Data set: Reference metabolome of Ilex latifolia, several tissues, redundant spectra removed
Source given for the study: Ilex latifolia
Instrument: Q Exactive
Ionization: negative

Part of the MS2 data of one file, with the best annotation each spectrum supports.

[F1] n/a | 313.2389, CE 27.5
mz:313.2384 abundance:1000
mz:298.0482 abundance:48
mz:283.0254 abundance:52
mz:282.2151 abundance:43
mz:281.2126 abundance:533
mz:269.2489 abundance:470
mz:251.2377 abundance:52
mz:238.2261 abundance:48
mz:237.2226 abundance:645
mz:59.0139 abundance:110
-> Composition C18H33O4-; not identified further. Confidence 0.98.
Peak assignments: m/z 59.0139 C2H3O2-; m/z 237.2226 C16H29O- (C2H4O3 lost); m/z 251.2377 C17H31O- (CH2O3 lost); m/z 269.2489 C17H33O2- (CO2 lost); m/z 281.2126 C17H29O3- (CH4O lost); m/z 313.2384 C18H33O4- precursor

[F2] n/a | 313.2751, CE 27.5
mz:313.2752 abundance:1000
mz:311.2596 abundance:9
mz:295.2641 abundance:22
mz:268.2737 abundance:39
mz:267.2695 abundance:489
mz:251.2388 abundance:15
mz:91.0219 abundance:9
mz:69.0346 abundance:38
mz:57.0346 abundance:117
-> Composition C19H37O3-; not identified further. Confidence 1.00.
Peak assignments: m/z 57.0346 C3H5O-; m/z 69.0346 C4H5O-; m/z 267.2695 C18H35O- (CH2O2 lost); m/z 295.2641 C19H35O2- (H2O lost); m/z 313.2752 C19H37O3- precursor

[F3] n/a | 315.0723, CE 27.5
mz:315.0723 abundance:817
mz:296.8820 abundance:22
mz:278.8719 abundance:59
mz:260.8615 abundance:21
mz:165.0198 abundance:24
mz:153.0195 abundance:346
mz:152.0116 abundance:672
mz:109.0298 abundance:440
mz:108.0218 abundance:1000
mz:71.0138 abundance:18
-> Ion C13H15O9-, likely [M-H]- of C13H16O9; structure open. Class: Organooxygen compounds. Confidence 1.00.
Peak assignments: m/z 108.0218 C6H4O2-•; m/z 109.0298 C6H5O2-; m/z 152.0116 C7H4O4-•; m/z 153.0195 C7H5O4-; m/z 315.0723 C13H15O9- precursor
Ranked candidates for C13H16O9 [M-H]-: gentisic acid 5-O-beta-glucoside, O=C(O)c1cc(OC2OC(CO)C(O)C(O)C2O)ccc1O 15%; Protocatechuic acid 4-O-beta-glucoside, O=C(O)c1ccc(OC2OC(CO)C(O)C(O)C2O)c(O)c1 4%; 2,3-dihydroxybenzoic acid 3-O-glucoside, O=C(O)c1cccc(OC2OC(CO)C(O)C(O)C2O)c1O 3%; 2,5-dihydroxybenzoic acid 2-O-glucoside, O=C(O)c1cc(O)ccc1OC1OC(CO)C(O)C(O)C1O 3%; other 75%

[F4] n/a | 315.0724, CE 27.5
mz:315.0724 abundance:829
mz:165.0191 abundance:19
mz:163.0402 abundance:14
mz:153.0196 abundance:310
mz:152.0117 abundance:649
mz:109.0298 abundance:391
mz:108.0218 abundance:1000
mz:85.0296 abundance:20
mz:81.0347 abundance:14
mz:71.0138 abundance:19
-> Ion C13H15O9-, likely [M-H]- of C13H16O9; structure open. Class: Organooxygen compounds. Confidence 1.00.
Peak assignments: m/z 108.0218 C6H4O2-•; m/z 109.0298 C6H5O2-; m/z 152.0117 C7H4O4-•; m/z 153.0196 C7H5O4-; m/z 315.0724 C13H15O9- precursor
Ranked candidates for C13H16O9 [M-H]-: gentisic acid 5-O-beta-glucoside, O=C(O)c1cc(OC2OC(CO)C(O)C(O)C2O)ccc1O 15%; Protocatechuic acid 4-O-beta-glucoside, O=C(O)c1ccc(OC2OC(CO)C(O)C(O)C2O)c(O)c1 4%; 2,3-dihydroxybenzoic acid 3-O-glucoside, O=C(O)c1cccc(OC2OC(CO)C(O)C(O)C2O)c1O 3%; 2,5-dihydroxybenzoic acid 2-O-glucoside, O=C(O)c1cc(O)ccc1OC1OC(CO)C(O)C(O)C1O 3%; other 75%

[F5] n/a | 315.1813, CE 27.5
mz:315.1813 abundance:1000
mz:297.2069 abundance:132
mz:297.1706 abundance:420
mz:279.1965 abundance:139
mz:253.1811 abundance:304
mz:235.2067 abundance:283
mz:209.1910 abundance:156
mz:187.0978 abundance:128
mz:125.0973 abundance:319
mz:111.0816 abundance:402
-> Ion C16H27O6-, likely [M-H]- of C16H28O6; structure open. Class: Fatty Acyls. Confidence 0.94.
Peak assignments: m/z 111.0816 C7H11O-; m/z 125.0973 C8H13O-; m/z 187.0978 C9H15O4-; m/z 209.1910 C14H25O-; m/z 253.1811 C15H25O3- (CH2O3 lost); m/z 297.1706 C16H25O5- (H2O lost); m/z 315.1813 C16H27O6- precursor
Ranked candidates for C16H28O6 [M-H]-: O=C(O)CCCCCC1COOC2(CCCCCC2)OOC1 7%; O=C(O)CCCCCCCC(=O)OCCCCCCC(=O)O (in silico) 5%; other 88%

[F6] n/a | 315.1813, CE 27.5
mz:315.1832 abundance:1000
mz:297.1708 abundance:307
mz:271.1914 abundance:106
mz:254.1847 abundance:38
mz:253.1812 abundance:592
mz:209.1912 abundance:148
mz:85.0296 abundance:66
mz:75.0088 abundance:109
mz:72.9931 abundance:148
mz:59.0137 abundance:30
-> Ion C16H27O6-, likely [M-H]- of C16H28O6; structure open. Confidence 0.99.
Peak assignments: m/z 59.0137 C2H3O2-; m/z 72.9931 C2HO3-; m/z 75.0088 C2H3O3-; m/z 85.0296 C4H5O2-; m/z 209.1912 C14H25O-; m/z 253.1812 C15H25O3- (CH2O3 lost); m/z 271.1914 C15H27O4- (CO2 lost); m/z 297.1708 C16H25O5- (H2O lost); m/z 315.1832 C16H27O6- precursor

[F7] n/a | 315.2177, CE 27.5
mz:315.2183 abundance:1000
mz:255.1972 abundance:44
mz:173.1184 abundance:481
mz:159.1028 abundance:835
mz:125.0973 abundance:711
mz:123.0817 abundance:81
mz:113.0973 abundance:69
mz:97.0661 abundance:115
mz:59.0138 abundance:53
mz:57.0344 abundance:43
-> Composition C17H31O5-; not identified further. Confidence 1.00.
Peak assignments: m/z 57.0344 C3H5O-; m/z 59.0138 C2H3O2-; m/z 97.0661 C6H9O-; m/z 113.0973 C7H13O-; m/z 123.0817 C8H11O-; m/z 125.0973 C8H13O-; m/z 159.1028 C8H15O3-; m/z 173.1184 C9H17O3-; m/z 255.1972 C15H27O3- (C2H4O2 lost); m/z 315.2183 C17H31O5- precursor

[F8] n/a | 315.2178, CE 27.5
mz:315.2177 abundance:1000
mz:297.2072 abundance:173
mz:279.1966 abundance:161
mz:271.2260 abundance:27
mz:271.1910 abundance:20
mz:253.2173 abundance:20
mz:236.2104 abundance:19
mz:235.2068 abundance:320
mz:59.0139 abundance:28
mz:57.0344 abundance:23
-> Composition C17H31O5-; not identified further. Class: Fatty Acyls. Confidence 1.00.
Peak assignments: m/z 57.0344 C3H5O-; m/z 59.0139 C2H3O2-; m/z 235.2068 C16H27O- (CH4O4 lost); m/z 253.2173 C16H29O2- (CH2O3 lost); m/z 279.1966 C17H27O3- (2 H2O lost); m/z 297.2072 C17H29O4- (H2O lost); m/z 315.2177 C17H31O5- precursor

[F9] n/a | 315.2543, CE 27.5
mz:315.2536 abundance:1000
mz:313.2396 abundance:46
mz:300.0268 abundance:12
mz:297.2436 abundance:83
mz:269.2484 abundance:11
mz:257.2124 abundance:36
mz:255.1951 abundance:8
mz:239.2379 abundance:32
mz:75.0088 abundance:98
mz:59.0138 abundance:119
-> Composition C18H35O4-; not identified further. Confidence 1.00.
Peak assignments: m/z 59.0138 C2H3O2-; m/z 75.0088 C2H3O3-; m/z 239.2379 C16H31O- (C2H4O3 lost); m/z 257.2124 C15H29O3- (C3H6O lost); m/z 269.2484 C17H33O2- (CH2O2 lost); m/z 297.2436 C18H33O3- (H2O lost); m/z 315.2536 C18H35O4- precursor

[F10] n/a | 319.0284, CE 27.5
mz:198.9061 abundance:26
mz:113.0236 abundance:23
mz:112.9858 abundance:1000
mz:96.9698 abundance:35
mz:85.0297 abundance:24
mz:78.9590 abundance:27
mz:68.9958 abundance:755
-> Not annotated.

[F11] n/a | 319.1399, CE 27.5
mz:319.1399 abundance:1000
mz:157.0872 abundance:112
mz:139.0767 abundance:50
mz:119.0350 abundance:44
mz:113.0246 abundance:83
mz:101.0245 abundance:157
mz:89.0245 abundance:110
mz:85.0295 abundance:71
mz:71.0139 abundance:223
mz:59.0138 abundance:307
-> Composition C14H23O8-; not identified further. Confidence 1.00.
Peak assignments: m/z 59.0138 C2H3O2-; m/z 71.0139 C3H3O2-; m/z 85.0295 C4H5O2-; m/z 89.0245 C3H5O3-; m/z 101.0245 C4H5O3-; m/z 113.0246 C5H5O3-; m/z 119.0350 C4H7O4-; m/z 139.0767 C8H11O2-; m/z 157.0872 C8H13O3-; m/z 319.1399 C14H23O8- precursor

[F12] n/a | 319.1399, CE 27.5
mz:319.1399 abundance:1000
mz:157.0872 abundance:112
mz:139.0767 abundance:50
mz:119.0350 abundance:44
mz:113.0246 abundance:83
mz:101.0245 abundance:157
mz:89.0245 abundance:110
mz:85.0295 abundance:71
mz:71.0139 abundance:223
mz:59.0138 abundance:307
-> Composition C14H23O8-; not identified further. Confidence 1.00.
Peak assignments: m/z 59.0138 C2H3O2-; m/z 71.0139 C3H3O2-; m/z 85.0295 C4H5O2-; m/z 89.0245 C3H5O3-; m/z 101.0245 C4H5O3-; m/z 113.0246 C5H5O3-; m/z 119.0350 C4H7O4-; m/z 139.0767 C8H11O2-; m/z 157.0872 C8H13O3-; m/z 319.1399 C14H23O8- precursor

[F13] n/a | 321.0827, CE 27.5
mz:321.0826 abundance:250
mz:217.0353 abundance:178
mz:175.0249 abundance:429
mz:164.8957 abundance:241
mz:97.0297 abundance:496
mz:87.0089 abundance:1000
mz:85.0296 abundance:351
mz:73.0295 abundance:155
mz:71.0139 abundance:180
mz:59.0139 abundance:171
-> Ion C12H17O10-, likely [M-H]- of C12H18O10; structure open. Confidence 0.98.
Peak assignments: m/z 59.0139 C2H3O2-; m/z 71.0139 C3H3O2-; m/z 73.0295 C3H5O2-; m/z 85.0296 C4H5O2-; m/z 87.0089 C3H3O3-; m/z 97.0297 C5H5O2-; m/z 175.0249 C6H7O6-; m/z 217.0353 C8H9O7-; m/z 321.0826 C12H17O10- precursor
Ranked candidates for C12H18O10 [M-H]-: Lepidimoic acid, CC1OC(O)C(OC2OC(C(=O)O)=CC(O)C2O)C(O)C1O 18%; CC(O)C(O)C(O)C(C=O)OC1OC(C(=O)O)=CC(O)C1O 6%; CC(O)C1OC(O)C(OC2OC(C(=O)O)=CC(O)C2O)C1O 6%; O=C1OC(C(O)CO)C(O)=C1OC1OC(CO)C(O)CC1O 3%; other 67%

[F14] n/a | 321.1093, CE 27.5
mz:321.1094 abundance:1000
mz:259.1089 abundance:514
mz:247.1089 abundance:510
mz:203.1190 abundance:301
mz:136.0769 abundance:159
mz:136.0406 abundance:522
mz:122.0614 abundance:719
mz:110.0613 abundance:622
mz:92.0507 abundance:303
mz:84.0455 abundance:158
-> Ion C15H17N2O6-, likely [M-H]- of C15H18N2O6; structure open. Confidence 0.96.
Peak assignments: m/z 84.0455 C4H6NO-; m/z 92.0507 C6H6N-; m/z 110.0613 C6H8NO-; m/z 122.0614 C7H8NO-; m/z 136.0406 C7H6NO2-; m/z 136.0769 C8H10NO-; m/z 203.1190 C12H15N2O-; m/z 247.1089 C13H15N2O3- (C2H2O3 lost); m/z 259.1089 C14H15N2O3- (CH2O3 lost); m/z 321.1094 C15H17N2O6- precursor

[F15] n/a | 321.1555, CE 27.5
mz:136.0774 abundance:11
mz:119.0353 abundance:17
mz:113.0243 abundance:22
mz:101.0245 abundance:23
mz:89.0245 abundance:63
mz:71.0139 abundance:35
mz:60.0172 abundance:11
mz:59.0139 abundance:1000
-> Ion C14H25O8-, likely [M-H]- of C14H26O8; structure open. Confidence 0.72.
Peak assignments: m/z 59.0139 C2H3O2-; m/z 89.0245 C3H5O3-

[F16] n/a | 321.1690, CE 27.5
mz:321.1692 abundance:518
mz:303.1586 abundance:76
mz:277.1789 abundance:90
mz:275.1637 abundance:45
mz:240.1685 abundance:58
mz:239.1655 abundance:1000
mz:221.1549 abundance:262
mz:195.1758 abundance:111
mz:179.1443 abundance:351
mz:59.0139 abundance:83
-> No annotation.

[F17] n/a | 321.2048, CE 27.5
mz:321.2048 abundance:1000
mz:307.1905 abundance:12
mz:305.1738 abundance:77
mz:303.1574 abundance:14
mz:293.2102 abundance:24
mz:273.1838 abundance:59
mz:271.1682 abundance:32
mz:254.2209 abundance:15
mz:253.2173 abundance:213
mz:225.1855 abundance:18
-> Unknown.

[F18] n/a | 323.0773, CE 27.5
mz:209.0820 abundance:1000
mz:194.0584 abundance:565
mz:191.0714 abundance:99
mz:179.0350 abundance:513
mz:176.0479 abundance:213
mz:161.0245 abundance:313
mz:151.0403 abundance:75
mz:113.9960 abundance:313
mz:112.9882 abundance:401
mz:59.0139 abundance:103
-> Ion C15H15O8-, likely [M-H]- of C15H16O8; structure open. Confidence 0.99.
Peak assignments: m/z 59.0139 C2H3O2-; m/z 112.9882 C4HO4-; m/z 113.9960 C4H2O4-•; m/z 151.0403 C8H7O3-; m/z 161.0245 C9H5O3-; m/z 176.0479 C10H8O3-•; m/z 179.0350 C9H7O4-; m/z 191.0714 C11H11O3-; m/z 194.0584 C10H10O4-•; m/z 209.0820 C11H13O4-

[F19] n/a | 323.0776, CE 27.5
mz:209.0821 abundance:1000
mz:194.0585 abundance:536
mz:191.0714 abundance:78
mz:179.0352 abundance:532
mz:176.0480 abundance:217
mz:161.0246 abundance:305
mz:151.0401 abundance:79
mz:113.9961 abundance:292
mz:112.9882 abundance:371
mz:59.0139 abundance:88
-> Ion C15H15O8-, likely [M-H]- of C15H16O8; structure open. Confidence 0.99.
Peak assignments: m/z 59.0139 C2H3O2-; m/z 112.9882 C4HO4-; m/z 113.9961 C4H2O4-•; m/z 151.0401 C8H7O3-; m/z 161.0246 C9H5O3-; m/z 176.0480 C10H8O3-•; m/z 179.0352 C9H7O4-; m/z 191.0714 C11H11O3-; m/z 194.0585 C10H10O4-•; m/z 209.0821 C11H13O4-

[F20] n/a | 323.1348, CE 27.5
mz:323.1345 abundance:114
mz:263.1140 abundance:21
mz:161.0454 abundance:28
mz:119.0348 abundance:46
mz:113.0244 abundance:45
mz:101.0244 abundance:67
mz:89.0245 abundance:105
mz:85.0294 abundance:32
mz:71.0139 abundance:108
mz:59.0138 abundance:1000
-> Composition C13H23O9-; not identified further. Confidence 1.00.
Peak assignments: m/z 59.0138 C2H3O2-; m/z 71.0139 C3H3O2-; m/z 89.0245 C3H5O3-; m/z 101.0244 C4H5O3-; m/z 113.0244 C5H5O3-; m/z 119.0348 C4H7O4-; m/z 323.1345 C13H23O9- precursor

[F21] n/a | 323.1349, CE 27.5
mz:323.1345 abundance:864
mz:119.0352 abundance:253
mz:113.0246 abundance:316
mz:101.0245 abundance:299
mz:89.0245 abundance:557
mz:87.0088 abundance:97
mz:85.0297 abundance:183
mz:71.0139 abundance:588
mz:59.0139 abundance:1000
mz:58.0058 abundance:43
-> Composition C13H23O9-; not identified further. Confidence 1.00.
Peak assignments: m/z 59.0139 C2H3O2-; m/z 71.0139 C3H3O2-; m/z 85.0297 C4H5O2-; m/z 87.0088 C3H3O3-; m/z 89.0245 C3H5O3-; m/z 101.0245 C4H5O3-; m/z 113.0246 C5H5O3-; m/z 119.0352 C4H7O4-; m/z 323.1345 C13H23O9- precursor

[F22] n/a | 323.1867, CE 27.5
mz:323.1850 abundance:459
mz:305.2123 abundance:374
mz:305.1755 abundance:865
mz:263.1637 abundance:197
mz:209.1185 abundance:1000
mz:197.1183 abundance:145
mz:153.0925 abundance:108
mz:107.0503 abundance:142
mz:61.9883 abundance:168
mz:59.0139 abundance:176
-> Composition C18H27O5-; not identified further. Confidence 1.00.
Peak assignments: m/z 59.0139 C2H3O2-; m/z 107.0503 C7H7O-; m/z 153.0925 C9H13O2-; m/z 197.1183 C11H17O3-; m/z 209.1185 C12H17O3-; m/z 305.1755 C18H25O4- (H2O lost); m/z 323.1850 C18H27O5- precursor

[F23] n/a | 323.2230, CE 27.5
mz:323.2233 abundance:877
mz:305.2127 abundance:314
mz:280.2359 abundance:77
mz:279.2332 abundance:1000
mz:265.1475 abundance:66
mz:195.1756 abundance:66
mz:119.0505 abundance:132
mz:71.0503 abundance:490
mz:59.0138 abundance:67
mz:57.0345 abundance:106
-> Ion C19H31O4-, likely [M-H]- of C19H32O4; structure open. Confidence 0.96.
Peak assignments: m/z 57.0345 C3H5O-; m/z 59.0138 C2H3O2-; m/z 71.0503 C4H7O-; m/z 119.0505 C8H7O-; m/z 195.1756 C13H23O-; m/z 279.2332 C18H31O2- (CO2 lost); m/z 305.2127 C19H29O3- (H2O lost); m/z 323.2233 C19H31O4- precursor

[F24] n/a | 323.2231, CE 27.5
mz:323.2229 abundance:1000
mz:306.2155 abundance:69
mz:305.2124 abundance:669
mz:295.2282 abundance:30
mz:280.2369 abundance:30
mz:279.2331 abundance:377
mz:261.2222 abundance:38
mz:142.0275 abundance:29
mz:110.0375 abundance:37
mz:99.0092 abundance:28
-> Ion C19H31O4-, likely [M-H]- of C19H32O4; structure open. Confidence 0.90.
Peak assignments: m/z 99.0092 C4H3O3-; m/z 261.2222 C18H29O- (CH2O3 lost); m/z 279.2331 C18H31O2- (CO2 lost); m/z 295.2282 C18H31O3- (CO lost); m/z 305.2124 C19H29O3- (H2O lost); m/z 323.2229 C19H31O4- precursor

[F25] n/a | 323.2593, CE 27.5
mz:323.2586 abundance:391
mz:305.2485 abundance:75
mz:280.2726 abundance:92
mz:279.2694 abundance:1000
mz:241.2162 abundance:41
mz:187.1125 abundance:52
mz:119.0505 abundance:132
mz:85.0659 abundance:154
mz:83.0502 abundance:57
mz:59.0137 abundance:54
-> Composition C20H35O3-; not identified further. Confidence 1.00.
Peak assignments: m/z 59.0137 C2H3O2-; m/z 83.0502 C5H7O-; m/z 85.0659 C5H9O-; m/z 119.0505 C8H7O-; m/z 279.2694 C19H35O- (CO2 lost); m/z 305.2485 C20H33O2- (H2O lost); m/z 323.2586 C20H35O3- precursor

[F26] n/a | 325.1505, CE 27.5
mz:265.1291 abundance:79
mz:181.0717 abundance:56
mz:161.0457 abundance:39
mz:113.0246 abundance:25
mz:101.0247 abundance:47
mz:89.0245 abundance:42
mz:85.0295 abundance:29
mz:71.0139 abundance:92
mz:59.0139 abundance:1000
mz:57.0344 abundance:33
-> Composition C13H25O9-; not identified further. Confidence 1.00.
Peak assignments: m/z 59.0139 C2H3O2-; m/z 71.0139 C3H3O2-; m/z 89.0245 C3H5O3-; m/z 101.0247 C4H5O3-; m/z 181.0717 C6H13O6-; m/z 265.1291 C11H21O7- (C2H4O2 lost)

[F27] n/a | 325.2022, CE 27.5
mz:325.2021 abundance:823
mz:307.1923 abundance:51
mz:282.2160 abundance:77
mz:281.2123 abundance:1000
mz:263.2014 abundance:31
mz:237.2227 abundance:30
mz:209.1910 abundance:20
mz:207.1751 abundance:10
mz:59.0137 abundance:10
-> Ion C18H29O5-, likely [M-H]- of C18H30O5; structure open. Confidence 0.99.
Peak assignments: m/z 281.2123 C17H29O3- (CO2 lost); m/z 307.1923 C18H27O4- (H2O lost); m/z 325.2021 C18H29O5- precursor

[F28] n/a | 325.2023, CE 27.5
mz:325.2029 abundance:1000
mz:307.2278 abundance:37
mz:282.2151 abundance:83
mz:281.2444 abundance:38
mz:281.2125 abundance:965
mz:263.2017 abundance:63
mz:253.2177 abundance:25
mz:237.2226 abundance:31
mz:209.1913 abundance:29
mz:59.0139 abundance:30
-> Ion C18H29O5-, likely [M-H]- of C18H30O5; structure open. Confidence 0.98.
Peak assignments: m/z 263.2017 C17H27O2- (CH2O3 lost); m/z 281.2125 C17H29O3- (CO2 lost); m/z 325.2029 C18H29O5- precursor

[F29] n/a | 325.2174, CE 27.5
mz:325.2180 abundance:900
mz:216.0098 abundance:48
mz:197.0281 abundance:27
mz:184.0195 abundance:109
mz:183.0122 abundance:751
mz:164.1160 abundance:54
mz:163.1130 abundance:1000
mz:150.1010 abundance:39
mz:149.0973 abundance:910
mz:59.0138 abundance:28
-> Ion C22H29O2-, likely [M-H]- of C22H30O2; structure open. Confidence 0.99.
Peak assignments: m/z 149.0973 C10H13O-; m/z 163.1130 C11H15O-; m/z 325.2180 C22H29O2- precursor
Ranked candidates for C22H30O2 [M-H]-: Cc1cc(Cc2cc(C)cc(C(C)(C)C)c2O)c(O)c(C(C)C)c1 19%; Cc1cc(Cc2cccc(C(C)(C)C)c2O)c(O)c(C(C)(C)C)c1 5%; Cc1cc(Cc2cc(C(C)(C)C)ccc2O)c(O)c(C(C)(C)C)c1 4%; Cc1cc(O)c(C(C)C)cc1Cc1cc(C(C)(C)C)c(O)cc1C 3%; Cc1cc(C(C)(C)C)cc(Cc2cc(C(C)(C)C)ccc2O)c1O (in silico) 3%; other 66%

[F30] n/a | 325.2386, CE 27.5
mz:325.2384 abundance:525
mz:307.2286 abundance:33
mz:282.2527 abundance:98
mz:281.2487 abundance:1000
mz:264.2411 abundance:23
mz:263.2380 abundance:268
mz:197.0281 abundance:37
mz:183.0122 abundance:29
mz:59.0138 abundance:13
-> Composition C19H33O4-; not identified further. Confidence 0.99.
Peak assignments: m/z 263.2380 C18H31O- (CH2O3 lost); m/z 281.2487 C18H33O2- (CO2 lost); m/z 325.2384 C19H33O4- precursor

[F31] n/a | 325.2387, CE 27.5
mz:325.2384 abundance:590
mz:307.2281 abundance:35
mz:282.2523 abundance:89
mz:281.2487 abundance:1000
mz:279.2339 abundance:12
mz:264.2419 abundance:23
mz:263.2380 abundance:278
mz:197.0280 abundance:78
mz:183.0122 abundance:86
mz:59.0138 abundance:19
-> Composition C19H33O4-; not identified further. Confidence 0.99.
Peak assignments: m/z 263.2380 C18H31O- (CH2O3 lost); m/z 281.2487 C18H33O2- (CO2 lost); m/z 325.2384 C19H33O4- precursor

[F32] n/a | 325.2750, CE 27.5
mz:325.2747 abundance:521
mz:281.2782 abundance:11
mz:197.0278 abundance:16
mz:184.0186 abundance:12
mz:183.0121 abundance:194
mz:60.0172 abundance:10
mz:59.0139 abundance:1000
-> Composition C20H37O3-; not identified further. Confidence 0.99.
Peak assignments: m/z 59.0139 C2H3O2-; m/z 325.2747 C20H37O3- precursor

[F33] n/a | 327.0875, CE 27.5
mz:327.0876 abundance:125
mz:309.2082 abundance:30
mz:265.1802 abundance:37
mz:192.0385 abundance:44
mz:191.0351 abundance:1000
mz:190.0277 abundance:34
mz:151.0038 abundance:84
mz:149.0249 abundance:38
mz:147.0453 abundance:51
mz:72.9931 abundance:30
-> Ion C18H15O6-, likely [M-H]- of C18H16O6; structure open. Class: Benzopyrans. Confidence 1.00.
Peak assignments: m/z 147.0453 C9H7O2-; m/z 191.0351 C10H7O4-; m/z 327.0876 C18H15O6- precursor
Ranked candidates for C18H16O6 [M-H]-: COc1cc(CCc2cc(=O)c3c(O)cc(O)cc3o2)ccc1O 29%; COc1ccc(CCc2cc(=O)c3cc(O)cc(O)c3o2)c(O)c1 4%; COc1cc(CCc2cc(=O)c3cc(O)cc(O)c3o2)ccc1O 3%; other 64%

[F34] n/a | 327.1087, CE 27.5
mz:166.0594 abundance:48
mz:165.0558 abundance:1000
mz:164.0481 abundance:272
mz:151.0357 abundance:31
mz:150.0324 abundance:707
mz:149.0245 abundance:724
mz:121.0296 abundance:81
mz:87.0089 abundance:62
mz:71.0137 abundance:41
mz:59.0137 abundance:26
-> Ion C15H19O8-, likely [M-H]- of C15H20O8; structure open. Confidence 0.98.
Peak assignments: m/z 71.0137 C3H3O2-; m/z 87.0089 C3H3O3-; m/z 121.0296 C7H5O2-; m/z 149.0245 C8H5O3-; m/z 150.0324 C8H6O3-•; m/z 164.0481 C9H8O3-•; m/z 165.0558 C9H9O3-

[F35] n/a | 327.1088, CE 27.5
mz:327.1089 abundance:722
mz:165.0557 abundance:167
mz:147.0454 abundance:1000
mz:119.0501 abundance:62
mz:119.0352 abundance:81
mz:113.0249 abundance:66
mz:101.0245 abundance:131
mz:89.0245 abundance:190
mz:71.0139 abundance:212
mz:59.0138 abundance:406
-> Ion C15H19O8-, likely [M-H]- of C15H20O8; structure open. Confidence 1.00.
Peak assignments: m/z 59.0138 C2H3O2-; m/z 71.0139 C3H3O2-; m/z 89.0245 C3H5O3-; m/z 101.0245 C4H5O3-; m/z 113.0249 C5H5O3-; m/z 119.0352 C4H7O4-; m/z 119.0501 C8H7O-; m/z 147.0454 C9H7O2-; m/z 165.0557 C9H9O3-; m/z 327.1089 C15H19O8- precursor
Ranked candidates for C15H20O8 [M-H]-: O=C(O)C(Cc1ccccc1)OC1OC(CO)C(O)C(O)C1O (in silico) 22%; other 78%

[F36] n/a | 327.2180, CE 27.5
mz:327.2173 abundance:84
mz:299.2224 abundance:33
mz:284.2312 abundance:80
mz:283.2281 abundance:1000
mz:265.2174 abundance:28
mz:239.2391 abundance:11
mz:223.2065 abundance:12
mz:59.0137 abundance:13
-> Composition C18H31O5-; not identified further. Confidence 0.99.
Peak assignments: m/z 283.2281 C17H31O3- (CO2 lost); m/z 327.2173 C18H31O5- precursor

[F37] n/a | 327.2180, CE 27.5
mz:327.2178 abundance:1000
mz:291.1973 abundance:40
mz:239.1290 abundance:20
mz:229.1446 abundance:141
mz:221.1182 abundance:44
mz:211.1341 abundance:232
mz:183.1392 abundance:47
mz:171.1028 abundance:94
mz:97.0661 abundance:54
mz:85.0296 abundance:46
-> C18H32O5, seen as [M-H]-: FA 18:2;O3.
Peak assignments: m/z 85.0296 C4H5O2-; m/z 97.0661 C6H9O-; m/z 171.1028 C9H15O3-; m/z 183.1392 C11H19O2-; m/z 211.1341 C12H19O3-; m/z 229.1446 C12H21O4- (C6H10O lost); m/z 239.1290 C13H19O4- (C5H12O lost); m/z 291.1973 C18H27O3- (2 H2O lost); m/z 327.2178 C18H31O5- precursor

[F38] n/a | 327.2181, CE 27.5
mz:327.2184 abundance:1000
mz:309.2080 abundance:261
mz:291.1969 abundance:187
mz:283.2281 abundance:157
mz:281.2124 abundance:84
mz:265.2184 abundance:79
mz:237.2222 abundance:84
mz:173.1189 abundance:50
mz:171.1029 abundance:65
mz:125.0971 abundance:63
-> Composition C18H31O5-; not identified further. Class: Fatty Acyls. Confidence 1.00.
Peak assignments: m/z 125.0971 C8H13O-; m/z 171.1029 C9H15O3-; m/z 173.1189 C9H17O3-; m/z 237.2222 C16H29O- (C2H2O4 lost); m/z 265.2184 C17H29O2- (CH2O3 lost); m/z 281.2124 C17H29O3- (CH2O2 lost); m/z 283.2281 C17H31O3- (CO2 lost); m/z 291.1969 C18H27O3- (2 H2O lost); m/z 309.2080 C18H29O4- (H2O lost); m/z 327.2184 C18H31O5- precursor
